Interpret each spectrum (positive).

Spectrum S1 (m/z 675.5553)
(357.2787 100) (C24H37O2+)
(358.2826 26)
(311.2722 14) (C23H35+)
(339.2671 13) (C24H35O+)
(265.2510 12) (C18H33O+)
(215.1805 9) (C16H23+)
(247.1698 9) (C16H23O2+)
(149.1339 9)
(321.2587 8) (C24H33+)
(247.2404 8) (C18H31+)
(340.2706 8)
(201.1660 7)
(221.1510 7)
(261.1844 7) (C17H25O2+)
(161.1337 7)
(275.1970 7)
(135.1162 5) (C10H15+)
(235.1730 5)
(195.1372 5) (C12H19O2+)
(109.0992 5)
(211.1490 5) (C16H19+)
(283.2659 4)
-> The ion is C42H75O6+. Likely class: Steroids and steroid derivatives. tR 740 s.

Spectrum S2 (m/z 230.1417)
(230.1417 100) (C12H16N5+ precursor)
(124.0873 50) (C6H10N3+)
(149.0814 34) (C7H9N4+)
(107.0603 33) (C6H7N2+)
(148.0874 31) (C8H10N3+)
(172.0868 24) (C10H10N3+)
(189.1164 18)
(125.0897 11)
(213.1138 9) (C12H13N4+)
(131.0616 7)
(159.0804 7)
(100.9563 6)
(188.1174 6) (C11H14N3+)
(214.1148 5)
(171.0863 5)
(173.0995 4)
(163.1032 4)
(204.1049 4)
(147.0946 4)
(102.9630 4)
(137.9668 4)
(108.0670 4)
-> The ion is C12H16N5+. Likely class: Diazines. tR 987 s.

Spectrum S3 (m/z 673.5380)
(355.2632 100) (C24H35O2+)
(309.2560 46) (C23H33+)
(337.2513 35) (C24H33O+)
(356.2683 29)
(319.2389 23) (C24H31+)
(245.1532 17) (C16H21O2+)
(357.2743 13)
(310.2598 12)
(283.2703 11)
(149.1364 11)
(229.1771 10)
(125.0988 9)
(147.1195 8)
(247.2367 8)
(299.2644 8)
(338.2613 8)
(255.9410 8)
(419.2152 7)
(145.0985 7)
(373.2714 7) (C24H37O3+)
(391.1953 6)
(175.1515 6)
-> Ion C42H73O6+, likely [M+H]+ of C42H72O6; structure open. Likely class: Steroids and steroid derivatives. tR 720 s.
Chance of each structure for C42H72O6 [M+H]+: 9% CCCCCCC(O)CCCCCCCCCCC(=O)OC1CCC2(C)C(CCC3C2CC(=O)C2(C)C(C(C)CCC(=O)O)CCC32)C1 (in silico); 7% CCCCCCCCC=CCCCCCCCC(=O)OC1CCC2(C)C(C1)CC(O)C1C2CC(O)C2(C)C(C(C)CCC(=O)O)CCC12; 84% other

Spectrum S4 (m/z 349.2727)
(179.1432 100) (C12H19O+)
(180.1434 16)
(293.2123 15) (C18H29O3+)
(177.1325 11)
(123.0843 10)
(119.0826 10)
(109.0635 9) (C7H9O+)
(217.0495 9)
(221.0702 8)
(208.1442 8)
(191.1436 8) (C13H19O+)
(281.2079 8)
(136.0235 7)
(189.1238 7)
(347.2612 7)
(331.2651 7) (C22H35O2+)
(335.1195 7)
(151.0595 7)
(349.2742 7) (C22H37O3+ precursor)
(172.9931 6)
(221.1856 6)
(280.1143 6)
-> The ion is C22H37O3+. tR 771 s.
Chance of each structure: 16% CCCC=Cc1oc(CCCCCCCCCCC(=O)O)c(C)c1C as [M+H]+; 13% 12,15-Epoxy-13,14-dimethyleicosa-10,12,14-trienoic acid, CCCCCc1oc(C=CCCCCCCCCC(=O)O)c(C)c1C as [M+H]+; 3% Amphidinin A, C=C(C)CC=CC1OC(C)(CC(=C)C(C)CC(O)CC(O)CO)CC1C as [M+H-H2O]+; 68% other

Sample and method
Sample origin: Homo sapiens
Mass spectrometer: maXis
Run details: method: organic extract, maXis; material: gastrointestinal mucosal biopsy or stool
Project: Human dataset
Keywords: Human, Gastrointestinal tract
